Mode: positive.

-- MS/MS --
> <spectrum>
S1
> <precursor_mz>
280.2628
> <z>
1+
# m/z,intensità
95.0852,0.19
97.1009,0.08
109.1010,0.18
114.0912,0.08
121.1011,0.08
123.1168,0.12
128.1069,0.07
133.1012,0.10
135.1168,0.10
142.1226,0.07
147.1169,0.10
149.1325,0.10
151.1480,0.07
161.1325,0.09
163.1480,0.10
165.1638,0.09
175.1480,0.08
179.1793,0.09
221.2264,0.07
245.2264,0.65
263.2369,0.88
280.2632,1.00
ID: Ion formula C18H34NO+; adduct and structure open. Eluted at 6.0 min.
Annotated peaks: 95.0852 C7H11+; 97.1009 C7H13+; 109.1010 C8H13+; 114.0912 C6H12NO+; 121.1011 C9H13+; 123.1168 C9H15+; 128.1069 C7H14NO+; 133.1012 C10H13+; 135.1168 C10H15+; 142.1226 C8H16NO+; 147.1169 C11H15+; 149.1325 C11H17+; 151.1480 C11H19+; 163.1480 C12H19+; 165.1638 C12H21+; 179.1793 C13H23+; 221.2264 C16H29+; 245.2264 C18H29+; 263.2369 C18H31O+; 280.2632 C18H34NO+ (precursor)

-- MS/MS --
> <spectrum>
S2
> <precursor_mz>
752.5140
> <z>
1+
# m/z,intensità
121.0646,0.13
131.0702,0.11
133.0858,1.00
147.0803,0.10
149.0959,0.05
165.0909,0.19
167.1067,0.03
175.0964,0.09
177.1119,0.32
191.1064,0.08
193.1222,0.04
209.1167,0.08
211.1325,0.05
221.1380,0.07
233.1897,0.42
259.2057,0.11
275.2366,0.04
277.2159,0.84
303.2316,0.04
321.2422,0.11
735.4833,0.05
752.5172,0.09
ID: Likely formula C38H70O13 ([M+NH4]+, ion C38H74NO13+). Eluted at 5.6 min.
Structure candidates for C38H70O13 [M+NH4]+, most likely first: CC(C)(C)CC(C)(C)c1ccc(OCCOCCOCCOCCOCCOCCOCCOCCOCCOCCOCCOCCO)cc1 48%; CCCCCCCCc1ccc(OCCOCCOCCOCCOCCOCCOCCOCCOCCOCCOCCOCCO)cc1 12%; not listed 40%
Annotated peaks: 121.0646 C8H9O+; 131.0702 C6H11O3+; 133.0858 C6H13O3+; 147.0803 C10H11O+; 149.0959 C10H13O+; 165.0909 C10H13O2+; 175.0964 C8H15O4+; 177.1119 C8H17O4+; 191.1064 C12H15O2+; 209.1167 C12H17O3+; 211.1325 C12H19O3+; 221.1380 C10H21O5+; 233.1897 C16H25O+; 259.2057 C18H27O+; 275.2366 C19H31O+; 277.2159 C18H29O2+; 303.2316 C20H31O2+; 321.2422 C20H33O3+; 752.5172 C38H74NO13+ (precursor)

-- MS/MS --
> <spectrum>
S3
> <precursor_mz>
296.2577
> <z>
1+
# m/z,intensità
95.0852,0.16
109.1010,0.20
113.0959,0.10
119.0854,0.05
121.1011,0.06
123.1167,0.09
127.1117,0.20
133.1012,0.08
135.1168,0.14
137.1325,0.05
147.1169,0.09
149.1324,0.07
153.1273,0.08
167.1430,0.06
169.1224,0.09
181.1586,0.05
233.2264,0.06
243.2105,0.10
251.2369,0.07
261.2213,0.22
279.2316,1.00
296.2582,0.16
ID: Ion formula C18H34NO2+; adduct and structure open. Eluted at 5.6 min.
Annotated peaks: 95.0852 C7H11+; 109.1010 C8H13+; 113.0959 C7H13O+; 119.0854 C9H11+; 121.1011 C9H13+; 123.1167 C9H15+; 127.1117 C8H15O+; 133.1012 C10H13+; 135.1168 C10H15+; 137.1325 C10H17+; 147.1169 C11H15+; 149.1324 C11H17+; 153.1273 C10H17O+; 167.1430 C11H19O+; 169.1224 C10H17O2+; 181.1586 C12H21O+; 233.2264 C17H29+; 243.2105 C18H27+; 251.2369 C17H31O+; 261.2213 C18H29O+; 279.2316 C18H31O2+; 296.2582 C18H34NO2+ (precursor)

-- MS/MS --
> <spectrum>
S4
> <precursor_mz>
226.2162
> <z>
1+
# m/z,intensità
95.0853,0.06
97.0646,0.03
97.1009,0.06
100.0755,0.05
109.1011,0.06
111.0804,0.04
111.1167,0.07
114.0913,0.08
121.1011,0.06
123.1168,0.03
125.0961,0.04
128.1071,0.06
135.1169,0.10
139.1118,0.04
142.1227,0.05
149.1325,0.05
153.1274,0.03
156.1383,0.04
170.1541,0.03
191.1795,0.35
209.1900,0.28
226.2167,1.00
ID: Ion formula C14H28NO+; adduct and structure open. Class: Fatty Acyls. Eluted at 6.5 min.
Annotated peaks: 95.0853 C7H11+; 97.0646 C6H9O+; 97.1009 C7H13+; 100.0755 C5H10NO+; 109.1011 C8H13+; 111.0804 C7H11O+; 111.1167 C8H15+; 114.0913 C6H12NO+; 121.1011 C9H13+; 123.1168 C9H15+; 125.0961 C8H13O+; 128.1071 C7H14NO+; 139.1118 C9H15O+; 142.1227 C8H16NO+; 149.1325 C11H17+; 153.1274 C10H17O+; 156.1383 C9H18NO+; 170.1541 C10H20NO+; 191.1795 C14H23+; 209.1900 C14H25O+; 226.2167 C14H28NO+ (precursor)

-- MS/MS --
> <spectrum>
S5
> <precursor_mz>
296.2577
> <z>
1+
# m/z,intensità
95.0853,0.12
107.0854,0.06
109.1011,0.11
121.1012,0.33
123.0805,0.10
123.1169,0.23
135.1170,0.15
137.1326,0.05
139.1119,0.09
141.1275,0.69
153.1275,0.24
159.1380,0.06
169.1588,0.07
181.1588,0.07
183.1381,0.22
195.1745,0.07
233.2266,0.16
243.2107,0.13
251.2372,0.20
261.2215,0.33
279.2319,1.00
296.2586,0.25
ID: Ion formula C18H34NO2+; adduct and structure open. Eluted at 5.9 min.
Annotated peaks: 95.0853 C7H11+; 107.0854 C8H11+; 109.1011 C8H13+; 121.1012 C9H13+; 123.0805 C8H11O+; 123.1169 C9H15+; 135.1170 C10H15+; 137.1326 C10H17+; 139.1119 C9H15O+; 141.1275 C9H17O+; 153.1275 C10H17O+; 159.1380 C9H19O2+; 169.1588 C11H21O+; 181.1588 C12H21O+; 183.1381 C11H19O2+; 195.1745 C13H23O+; 233.2266 C17H29+; 243.2107 C18H27+; 251.2372 C17H31O+; 261.2215 C18H29O+; 279.2319 C18H31O2+; 296.2586 C18H34NO2+ (precursor)

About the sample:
Mass spectrometer: LTQ Velos ETD
Method: lipidomics LC-MS/MS positive mode
Run type: pooled QC
Title: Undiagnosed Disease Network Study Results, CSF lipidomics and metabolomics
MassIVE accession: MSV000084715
